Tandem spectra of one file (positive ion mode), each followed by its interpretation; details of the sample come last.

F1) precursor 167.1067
71.0499: 42 (C4H7O+ loss of C6H8O), 79.0549: 179 (C6H7+ loss of C4H8O2), 81.0706: 104 (C6H9+ loss of C4H6O2), 91.0547: 55 (C7H7+ loss of C3H8O2), 93.0704: 190 (C7H9+ loss of C3H6O2), 95.0497: 217 (C6H7O+ loss of C4H8O), 95.0860: 44 (C7H11+ loss of C3H4O2), 97.0653: 58 (C6H9O+ loss of C4H6O), 98.9847: 41, 99.0445: 43 (C5H7O2+ loss of C5H8),
105.0703: 85 (C8H9+ loss of C2H6O2), 107.0495: 263 (C7H7O+ loss of C3H8O), 107.0859: 999 (C8H11+ loss of C2H4O2), 108.0892: 67, 109.0651: 440 (C7H9O+ loss of C3H6O), 121.0651: 73 (C8H9O+ loss of C2H6O), 121.1014: 355, 125.0599: 80 (C7H9O2+ loss of C3H6), 125.0963: 51 (C8H13O+ loss of C2H2O), 131.0856: 61 (C10H11+ loss of 2 H2O),
135.0440: 46, 139.0754: 41 (C8H11O2+ loss of C2H4), 139.1117: 68 (C9H15O+ loss of CO), 149.0961: 454 (C10H13O+ loss of H2O), 167.1065: 431 (C10H15O2+ precursor)
Assignment: Composition C10H15O2+; not identified further. It comes off at 372 s.

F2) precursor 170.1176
55.0188: 94 (C3H3O+), 55.0551: 448 (C4H7+), 57.0344: 162 (C3H5O+), 57.0708: 144 (C4H9+), 67.0551: 260 (C5H7+), 69.0343: 119 (C4H5O+), 69.0707: 124 (C5H9+), 72.0452: 76 (C3H6NO+ loss of C6H10O), 79.0550: 425 (C6H7+ loss of C3H9NO2), 81.0706: 312 (C6H9+ loss of C3H7NO2),
83.0498: 87 (C5H7O+ loss of C4H9NO), 83.0862: 773 (C6H11+ loss of C3H5NO2), 86.0607: 158 (C4H8NO+ loss of C5H8O), 93.0704: 233 (C7H9+ loss of C2H7NO2), 97.0653: 111 (C6H9O+ loss of C3H7NO), 97.1017: 980 (C7H13+ loss of C2H3NO2), 100.0761: 69 (C5H10NO+ loss of C4H6O), 100.1126: 115 (C6H14N+ loss of C3H2O2), 107.0859: 924 (C8H11+ loss of CH5NO2), 109.0651: 370 (C7H9O+ loss of C2H7NO),
109.1015: 164 (C8H13+ loss of CH3NO2), 110.0685: 98, 111.0444: 127 (C6H7O2+ loss of C3H9N), 111.0808: 160 (C7H11O+ loss of C2H5NO), 123.0807: 108, 124.1122: 423 (C8H14N+ loss of CH2O2), 125.0962: 999 (C8H13O+ loss of CH3NO), 128.0620: 64, 130.1227: 407, 135.0804: 355 (C9H11O+ loss of H2O + NH3),
142.1226: 360 (C8H16NO+ loss of CO), 143.0855: 139, 152.1066: 63 (C9H14NO+ loss of H2O), 153.0909: 294 (C9H13O2+ loss of NH3), 156.0933: 130, 170.1175: 582 (C9H16NO2+ precursor)
Assignment: Composition C9H16NO2+; not identified further. May be an in-source fragment. It comes off at 374 s.

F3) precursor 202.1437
55.0551: 137 (C4H7+), 67.0550: 80 (C5H7+), 69.0343: 51 (C4H5O+), 69.0708: 51 (C5H9+), 79.0549: 86 (C6H7+), 81.0706: 71 (C6H9+), 83.0862: 218 (C6H11+), 86.0607: 55 (C4H8NO+), 93.0705: 71 (C7H9+), 97.1017: 519 (C7H13+),
105.0703: 52 (C8H9+ loss of C2H11NO3), 107.0859: 340 (C8H11+ loss of C2H9NO3), 109.0653: 57 (C7H9O+ loss of C3H11NO2), 119.0857: 58 (C9H11+ loss of CH9NO3), 124.1122: 84 (C8H14N+ loss of C2H6O3), 125.0962: 697 (C8H13O+ loss of C2H7NO2), 131.0856: 51 (C10H11+ loss of H9NO3), 135.0805: 253 (C9H11O+ loss of CH9NO2), 142.0323: 113, 142.1227: 195 (C8H16NO+ loss of C2H4O2),
143.0854: 88, 145.1010: 58, 147.0802: 48, 152.1067: 59 (C9H14NO+ loss of CH6O2), 153.0910: 212 (C9H13O2+ loss of CH7NO), 156.0805: 98, 157.1012: 124, 159.1166: 64, 161.0961: 67, 167.1066: 73 (C10H15O2+ loss of H2O + NH3),
170.1175: 999 (C9H16NO2+ loss of CH4O), 171.1022: 46 (C9H15O3+ loss of CH5N), 171.1207: 64, 174.0904: 62, 175.0753: 75, 175.1115: 75
Assignment: C10H20NO3+; most likely C10H19NO3 as [M+H]+. No structure assigned. It comes off at 374 s.
Possible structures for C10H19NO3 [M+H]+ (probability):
methyl 9-amino-9-oxononanoate, COC(=O)CCCCCCCC(N)=O, p=42%
10-amino-10-oxodecanoic acid, NC(=O)CCCCCCCCC(=O)O, p=3%
8-amino-3,6-dimethyl-8-oxooctanoic acid, CC(CCC(C)CC(=O)O)CC(N)=O, p=3%
not listed, p=52%

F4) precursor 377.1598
81.0706: 302 (C6H9+), 93.0706: 352 (C7H9+), 95.0499: 372 (C6H7O+), 105.0706: 291 (C8H9+), 107.0860: 340 (C8H11+), 109.0654: 317 (C7H9O+), 119.0859: 324 (C9H11+), 133.1016: 280, 143.0857: 335 (C11H11+), 145.1013: 318 (C11H13+),
157.1021: 407 (C12H13+), 158.0603: 306, 159.0805: 322 (C11H11O+), 173.0961: 446 (C12H13O+), 183.1168: 338 (C14H15+), 197.1327: 282 (C15H17+), 199.1121: 290 (C14H15O+), 211.1119: 438 (C15H15O+), 215.1072: 323 (C14H15O2+), 225.0913: 324 (C15H13O2+),
225.1275: 349 (C16H17O+), 227.1432: 286 (C16H19O+), 229.1225: 363 (C15H17O2+), 253.1231: 412 (C17H17O2+), 257.1182: 351 (C16H17O3+), 271.1334: 548 (C17H19O3+), 285.1131: 354 (C17H17O4+ loss of C3H8O3), 285.1489: 328 (C18H21O3+ loss of C2H4O4), 299.1279: 417 (C18H19O4+ loss of C2H6O3), 313.1437: 373 (C19H21O4+ loss of CH2O2 + H2O),
317.1400: 556 (C18H21O5+ loss of C2H4O2), 331.1542: 570 (C19H23O5+ loss of CH2O2), 341.1381: 289 (C20H21O5+ loss of 2 H2O), 359.1491: 643 (C20H23O6+ loss of H2O), 359.2283: 391, 377.1621: 999 (C20H25O7+ precursor)
Assignment: C20H25O7+; most likely C20H24O7 as [M+H]+. No structure assigned. It comes off at 379 s.

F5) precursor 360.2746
67.0551: 70 (C5H7+), 69.0708: 99 (C5H9+), 81.0706: 202 (C6H9+), 84.0450: 69 (C4H6NO+), 93.0704: 83 (C7H9+), 95.0861: 603 (C7H11+), 98.0606: 99 (C5H8NO+), 98.0970: 239 (C6H12N+), 99.0812: 77 (C6H11O+), 102.0555: 80 (C4H8NO2+),
107.0859: 96 (C8H11+), 109.0652: 90 (C7H9O+), 112.1124: 182 (C7H14N+), 123.0807: 352, 135.0804: 82 (C9H11O+), 140.1070: 593 (C8H14NO+), 155.1066: 275 (C9H15O2+), 158.1177: 239 (C8H16NO2+), 161.0961: 64 (C11H13O+), 172.1331: 999 (C9H18NO2+),
173.1358: 80, 183.1172: 86 (C14H15+), 190.1436: 381 (C9H20NO3+), 211.1120: 75, 227.1071: 87, 241.1220: 75, 255.1383: 72, 269.1533: 77, 283.1337: 77, 297.1491: 78,
301.1078: 65, 301.1441: 78, 315.1591: 100, 324.2527: 64, 342.2655: 157 (C19H36NO4+ loss of H2O), 343.1565: 92
Assignment: C19H38NO5+; most likely C19H37NO5 as [M+H]+. No structure assigned. It comes off at 379 s.

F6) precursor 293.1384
58.0661: 290, 91.0548: 999 (C7H7+), 107.0859: 165 (C8H11+), 119.0858: 252 (C9H11+), 123.0807: 161, 133.1012: 174, 135.0803: 151 (C9H11O+), 145.1012: 259 (C11H13+), 159.0806: 275 (C11H11O+), 159.1168: 252 (C12H15+),
163.0755: 162 (C10H11O2+), 173.0962: 362 (C12H13O+), 177.0910: 150 (C11H13O2+), 187.0760: 164 (C12H11O2+), 187.1118: 357 (C13H15O+), 191.1067: 183 (C12H15O2+), 200.1643: 425, 201.0908: 209 (C13H13O2+ loss of C3H8O3), 201.1271: 151 (C14H17O+ loss of C2H4O4), 205.0855: 183,
205.1221: 223 (C13H17O2+ loss of C3H4O3), 215.1061: 283, 219.1008: 173, 219.1378: 286 (C14H19O2+ loss of C2H2O3), 229.1216: 213, 233.0795: 200, 233.1162: 349, 234.1116: 187, 247.1326: 308, 248.1281: 197,
257.1264: 210, 261.0855: 152, 262.1080: 186, 275.1289: 267 (C16H19O4+ loss of H2O), 276.1246: 166, 293.1406: 510 (C16H21O5+ precursor)
Assignment: Composition C16H21O5+; not identified further. It comes off at 380 s.

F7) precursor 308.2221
93.0704: 23 (C7H9+), 95.0863: 22 (C7H11+), 99.0447: 22 (C5H7O2+), 107.0858: 22 (C8H11+), 109.0653: 26 (C7H9O+), 119.0858: 30 (C9H11+), 121.0653: 38 (C8H9O+), 123.0806: 24, 133.1010: 25, 145.1012: 26 (C11H13+),
147.0803: 33 (C10H11O+), 159.0805: 25 (C11H11O+), 159.1168: 27 (C12H15+), 161.0963: 38 (C11H13O+), 173.0961: 35, 175.0752: 30, 175.1120: 31 (C12H15O+), 187.1117: 22, 189.0905: 38, 191.1066: 22 (C12H15O2+),
203.1069: 42, 217.0858: 25, 217.1216: 25, 231.1013: 44, 245.1155: 27, 247.1420: 24, 248.1292: 22, 249.1102: 33, 258.1126: 39, 263.1276: 31,
276.1242: 36, 290.1406: 30, 290.2113: 265 (C18H28NO2+ loss of H2O), 291.1247: 33, 291.2149: 28, 308.2221: 999 (C18H30NO3+ precursor)
Assignment: Composition C18H30NO3+; not identified further. It comes off at 387 s.
Possible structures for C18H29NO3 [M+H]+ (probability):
CC12CCC(O)CC1=CC(O)C1C2NCC2(C)C(O)CCC12, p=6%
CC12CCC(O)C=C1CC(O)C1C2NCC2(C)C(O)CCC12, p=5%
not listed, p=89%

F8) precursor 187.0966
60.0566: 68, 81.0706: 235 (C6H9+), 109.0653: 582 (C7H9O+ loss of C2H6O3), 110.0685: 40, 111.0445: 53 (C6H7O2+ loss of C3H8O2), 127.0756: 78 (C7H11O2+ loss of C2H4O2), 131.0857: 51, 137.0598: 999 (C8H9O2+ loss of CH6O2), 138.0634: 65, 145.1013: 44,
155.0703: 45 (C8H11O3+ loss of CH4O), 159.0805: 74, 159.1169: 59
Assignment: C9H15O4+; most likely C9H14O4 as [M+H]+. No structure assigned. It comes off at 392 s.

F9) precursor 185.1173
57.0713: 63, 60.0571: 146, 67.0551: 91 (C5H7+), 69.0707: 60 (C5H9+), 79.0550: 260 (C6H7+), 81.0706: 167 (C6H9+), 83.0499: 103 (C5H7O+), 83.0863: 64 (C6H11+), 91.0548: 93 (C7H7+ loss of C3H10O3), 93.0705: 237 (C7H9+ loss of C3H8O3),
95.0862: 56 (C7H11+ loss of C3H6O3), 97.0654: 163 (C6H9O+ loss of C4H8O2), 105.0704: 124 (C8H9+ loss of C2H8O3), 107.0496: 107 (C7H7O+ loss of C3H10O2), 107.0860: 577 (C8H11+ loss of C2H6O3), 109.0652: 189 (C7H9O+ loss of C3H8O2), 111.0445: 621 (C6H7O2+ loss of C4H10O), 111.0807: 81 (C7H11O+ loss of C3H6O2), 121.1014: 337, 125.0600: 228 (C7H9O2+ loss of C3H8O),
125.0963: 396 (C8H13O+ loss of C2H4O2), 129.0701: 127, 131.0856: 209 (C10H11+ loss of 3 H2O), 135.0443: 161, 139.1118: 88 (C9H15O+ loss of CH2O2), 142.0775: 74, 143.0856: 66, 149.0962: 999 (C10H13O+ loss of 2 H2O), 150.0997: 75, 153.0546: 151,
157.0649: 110, 157.1011: 162, 167.0700: 60, 167.1067: 482 (C10H15O2+ loss of H2O), 170.1092: 83, 171.0651: 64
Assignment: Composition C10H17O3+; not identified further. It comes off at 394 s.

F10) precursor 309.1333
69.0707: 805 (C5H9+), 81.0706: 526 (C6H9+), 83.0498: 409 (C5H7O+), 93.0705: 542 (C7H9+), 95.0861: 646 (C7H11+), 97.0654: 465 (C6H9O+), 105.0705: 459 (C8H9+), 107.0861: 655 (C8H11+), 109.0652: 433 (C7H9O+), 119.0858: 697 (C9H11+),
121.1015: 438, 123.0808: 617, 133.1015: 633, 135.1169: 414 (C10H15+), 145.1013: 465 (C11H13+), 147.0803: 475 (C10H11O+), 157.1013: 541 (C12H13+), 159.1164: 417 (C12H15+), 161.0963: 666 (C11H13O+), 173.0967: 404 (C12H13O+),
175.0757: 605 (C11H11O2+), 175.1118: 504 (C12H15O+), 177.0913: 446 (C11H13O2+), 187.1112: 461, 189.0907: 957 (C12H13O2+), 203.1069: 999 (C13H15O2+), 217.1222: 425 (C14H17O2+ loss of C2H4O4), 221.1158: 401, 231.1009: 828, 245.1165: 417,
249.1101: 732, 263.1266: 500, 277.1100: 433, 290.2107: 565, 291.1250: 613, 309.1336: 788 (C16H21O6+ precursor)
Assignment: C16H21O6+; most likely C16H20O6 as [M+H]+. No structure assigned. It comes off at 398 s.

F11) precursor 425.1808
81.0343: 770 (C5H5O+), 81.0706: 616 (C6H9+), 83.0499: 702 (C5H7O+), 93.0706: 601 (C7H9+), 95.0497: 665 (C6H7O+), 105.0702: 572 (C8H9+), 107.0862: 557 (C8H11+), 109.0653: 769 (C7H9O+), 119.0858: 688 (C9H11+), 141.0543: 701 (C7H9O3+),
153.0553: 596 (C8H9O3+), 157.1006: 696, 159.0802: 696 (C11H11O+), 163.0747: 619, 167.0706: 641 (C9H11O3+), 173.0961: 628 (C12H13O+), 185.0963: 679 (C13H13O+), 187.1115: 590 (C13H15O+), 201.0909: 625 (C13H13O2+), 203.1063: 653,
213.0915: 632 (C14H13O2+), 217.0855: 651, 227.1074: 720 (C15H15O2+), 229.1215: 642, 241.1218: 743, 259.0950: 615, 269.1176: 576, 273.1127: 646 (C16H17O4+), 283.1337: 597 (C18H19O3+), 287.1283: 999 (C17H19O4+),
301.1408: 590, 315.1232: 650 (C18H19O5+), 329.1378: 647, 347.1497: 743 (C19H23O6+ loss of C2H6O3), 393.1612: 611, 407.1764: 656
Assignment: Composition C21H29O9+; not identified further. It comes off at 398 s.

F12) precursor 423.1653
81.0341: 843 (C5H5O+), 95.0496: 494 (C6H7O+), 95.0860: 530 (C7H11+), 99.0444: 502 (C5H7O2+), 103.0395: 665 (C4H7O3+), 107.0859: 637 (C8H11+), 109.0652: 730 (C7H9O+), 119.0858: 588 (C9H11+), 121.0652: 516 (C8H9O+), 141.0543: 755 (C7H9O3+),
153.0549: 581 (C8H9O3+), 157.1013: 510 (C12H13+), 173.0966: 751 (C12H13O+), 175.0073: 714, 177.0910: 562 (C11H13O2+), 199.1117: 635 (C14H15O+), 201.0916: 566 (C13H13O2+), 211.1119: 570 (C15H15O+), 215.1066: 548 (C14H15O2+), 227.1067: 548 (C15H15O2+),
229.0864: 524 (C14H13O3+), 241.1224: 485 (C16H17O2+), 257.1169: 661, 271.1329: 662 (C17H19O3+), 283.1328: 512 (C18H19O3+), 285.1135: 572 (C17H17O4+), 299.1282: 814 (C18H19O4+), 303.1229: 504 (C17H19O5+), 317.1397: 534 (C18H21O5+), 327.1231: 564 (C19H19O5+ loss of C2H8O4),
345.1328: 711, 363.1460: 636 (C19H23O7+ loss of C2H4O2), 373.1288: 497 (C20H21O7+ loss of CH6O2), 391.1391: 785 (C20H23O8+ loss of CH4O), 405.1472: 729, 423.1661: 999 (C21H27O9+ precursor)
Assignment: Composition C21H27O9+; not identified further. It comes off at 398 s.

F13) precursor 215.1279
67.0551: 176 (C5H7+), 79.0550: 105 (C6H7+), 81.0706: 209 (C6H9+), 91.0549: 242 (C7H7+), 93.0705: 125 (C7H9+), 95.0497: 117 (C6H7O+), 95.0861: 232 (C7H11+), 105.0703: 314 (C8H9+), 107.0859: 194 (C8H11+), 109.0651: 131 (C7H9O+),
109.1016: 340 (C8H13+), 119.0858: 101 (C9H11+ loss of C2H8O4), 121.0287: 114, 123.0807: 881, 131.0856: 89 (C10H11+ loss of CH8O4), 133.1012: 999, 134.1047: 86, 143.0857: 150 (C11H11+ loss of H8O4), 151.0753: 955 (C9H11O2+ loss of C2H8O2), 151.1117: 619 (C10H15O+ loss of CH2O2 + H2O),
155.0705: 96 (C8H11O3+ loss of C3H8O), 155.0858: 126, 159.0807: 121, 159.1164: 115, 161.0960: 216 (C11H13O+ loss of 3 H2O), 169.0860: 102 (C9H13O3+ loss of C2H6O), 169.1012: 146, 171.1164: 93, 173.0961: 154, 179.1063: 135 (C11H15O2+ loss of 2 H2O),
187.0756: 146, 187.1116: 217, 197.0989: 93, 197.1169: 87 (C11H17O3+ loss of H2O), 198.1275: 179, 215.1275: 687 (C11H19O4+ precursor)
Assignment: C11H19O4+; most likely C11H18O4 as [M+H]+. No structure assigned. It comes off at 400 s.

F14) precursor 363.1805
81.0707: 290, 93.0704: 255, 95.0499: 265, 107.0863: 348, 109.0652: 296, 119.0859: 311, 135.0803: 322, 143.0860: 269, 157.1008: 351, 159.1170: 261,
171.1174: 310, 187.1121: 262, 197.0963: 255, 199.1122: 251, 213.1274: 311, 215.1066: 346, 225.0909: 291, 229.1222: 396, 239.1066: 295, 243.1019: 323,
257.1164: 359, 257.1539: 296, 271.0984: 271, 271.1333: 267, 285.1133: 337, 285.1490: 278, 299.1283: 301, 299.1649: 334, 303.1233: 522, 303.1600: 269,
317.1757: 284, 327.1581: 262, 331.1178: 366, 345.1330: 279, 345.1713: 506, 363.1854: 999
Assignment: Unknown. It comes off at 403 s.

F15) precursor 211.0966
55.0187: 111 (C3H3O+), 67.0551: 70 (C5H7+), 79.0550: 130 (C6H7+), 81.0706: 92 (C6H9+), 83.0498: 124 (C5H7O+), 91.0548: 116 (C7H7+), 93.0705: 103 (C7H9+), 94.0657: 177, 95.0497: 159 (C6H7O+), 95.0861: 131 (C7H11+),
105.0703: 157 (C8H9+), 107.0860: 124 (C8H11+), 109.0652: 203 (C7H9O+), 109.1016: 85 (C8H13+), 111.0444: 186 (C6H7O2+), 119.0607: 217, 119.0857: 165 (C9H11+ loss of C2H4O4), 123.0444: 75 (C7H7O2+ loss of C4H8O2), 123.0807: 311, 133.0648: 128 (C9H9O+ loss of C2H6O3),
137.0598: 129 (C8H9O2+ loss of C3H6O2), 137.0961: 171 (C9H13O+ loss of C2H2O3), 147.0804: 315 (C10H11O+ loss of CH2O2 + H2O), 151.0753: 831 (C9H11O2+ loss of C2H4O2), 151.1116: 141, 165.0910: 999 (C10H13O2+ loss of CH2O2), 165.1274: 71, 166.0947: 70, 169.0860: 368 (C9H13O3+ loss of C2H2O), 175.0754: 124 (C11H11O2+ loss of 2 H2O),
179.0701: 141 (C10H11O3+ loss of CH4O), 183.1015: 96 (C10H15O3+ loss of CO), 193.0859: 798 (C11H13O3+ loss of H2O), 193.1222: 108, 195.0919: 72, 211.0961: 436 (C11H15O4+ precursor)
Assignment: C11H15O4+; most likely C11H14O4 as [M+H]+. No structure assigned. It comes off at 404 s.

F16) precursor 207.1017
55.0188: 54 (C3H3O+), 91.0548: 91 (C7H7+), 93.0705: 67 (C7H9+), 95.0497: 55 (C6H7O+), 99.0446: 71 (C5H7O2+), 105.0703: 143 (C8H9+), 107.0860: 75 (C8H11+), 109.0652: 68 (C7H9O+ loss of C5H6O2), 109.1017: 59 (C8H13+ loss of C4H2O3), 119.0495: 53 (C8H7O+ loss of C4H8O2),
119.0858: 256 (C9H11+ loss of C3H4O3), 121.0651: 190 (C8H9O+ loss of C4H6O2), 121.1014: 59, 123.0808: 70, 133.0649: 67 (C9H9O+ loss of C3H6O2), 133.1013: 161, 137.0963: 82 (C9H13O+ loss of C3H2O2), 145.1011: 45 (C11H13+ loss of CH2O3), 147.0443: 70 (C9H7O2+ loss of C3H8O), 147.0805: 262 (C10H11O+ loss of C2H4O2),
147.1168: 161, 149.0598: 999 (C9H9O2+ loss of C3H6O), 149.0958: 85 (C10H13O+ loss of C2H2O2), 150.0632: 81, 151.0754: 64 (C9H11O2+ loss of C3H4O), 161.0600: 52 (C10H9O2+ loss of C2H6O), 161.0961: 177 (C11H13O+ loss of CH2O2), 161.1326: 73, 165.0911: 141 (C10H13O2+ loss of C2H2O), 175.0750: 57 (C11H11O2+ loss of CH4O),
179.0702: 47 (C10H11O3+ loss of C2H4), 179.1065: 89 (C11H15O2+ loss of CO), 189.0909: 154 (C12H13O2+ loss of H2O), 189.1273: 77, 190.1586: 53, 207.1015: 432 (C12H15O3+ precursor)
Assignment: Composition C12H15O3+; not identified further. It comes off at 405 s.

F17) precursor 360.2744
60.0454: 999 (C2H6NO+), 81.0706: 47 (C6H9+), 83.0500: 48 (C5H7O+), 95.0863: 43 (C7H11+), 99.0809: 46 (C6H11O+), 107.0857: 48 (C8H11+), 109.0652: 42 (C7H9O+), 109.1016: 66 (C8H13+), 119.0859: 48 (C9H11+), 142.1230: 51 (C8H16NO+),
155.1061: 51, 160.1333: 127 (C8H18NO2+), 171.1168: 44 (C13H15+), 173.0963: 43 (C12H13O+), 173.1176: 132 (C9H17O3+), 187.1331: 118 (C10H19O3+), 211.1127: 40, 213.1276: 42, 215.1072: 41, 227.1072: 53,
241.1229: 41, 255.1012: 42, 255.1382: 66, 269.1181: 44, 269.1524: 44, 283.1329: 47, 297.1489: 46, 301.1439: 67, 315.1593: 65, 343.1544: 74,
360.2765: 117 (C19H38NO5+ precursor)
Assignment: C19H38NO5+; most likely C19H37NO5 as [M+H]+. No structure assigned. It comes off at 406 s.

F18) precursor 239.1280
81.0706: 302 (C6H9+), 83.0498: 330 (C5H7O+), 91.0547: 362 (C7H7+), 93.0705: 352 (C7H9+), 95.0497: 610 (C6H7O+), 95.0862: 357 (C7H11+), 105.0704: 359 (C8H9+), 107.0860: 485 (C8H11+), 109.0652: 487 (C7H9O+), 109.1016: 371 (C8H13+),
111.0445: 398 (C6H7O2+), 119.0857: 545 (C9H11+), 121.0652: 315 (C8H9O+), 121.1014: 327, 123.0807: 629, 133.1011: 585, 135.0806: 341 (C9H11O+), 137.0599: 349 (C8H9O2+), 137.0961: 439 (C9H13O+), 139.0753: 316 (C8H11O2+),
147.0805: 402 (C10H11O+ loss of C3H8O3), 149.0597: 373 (C9H9O2+ loss of C4H10O2), 151.0755: 508 (C9H11O2+ loss of C4H8O2), 161.0961: 847 (C11H13O+ loss of C2H6O3), 165.0547: 334 (C9H9O3+ loss of C4H10O), 165.0910: 653 (C10H13O2+ loss of C3H6O2), 175.1117: 311 (C12H15O+ loss of CH2O2 + H2O), 179.0701: 861 (C10H11O3+ loss of C3H8O), 179.1065: 999 (C11H15O2+ loss of C2H4O2), 181.0862: 402 (C10H13O3+ loss of C3H6O),
189.0907: 317 (C12H13O2+ loss of CH6O2), 193.0858: 354 (C11H13O3+ loss of C2H6O), 193.1226: 643 (C12H17O2+ loss of CH2O2), 207.1018: 551 (C12H15O3+ loss of CH4O), 221.1160: 659, 239.1279: 759 (C13H19O4+ precursor)
Assignment: Composition C13H19O4+; not identified further. It comes off at 408 s.

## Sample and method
Source given for the study: environmental samples
Run details: extract: PPL solid-phase extraction; material: algae extract 15% in marine DOM; method: laboratory 12
Project: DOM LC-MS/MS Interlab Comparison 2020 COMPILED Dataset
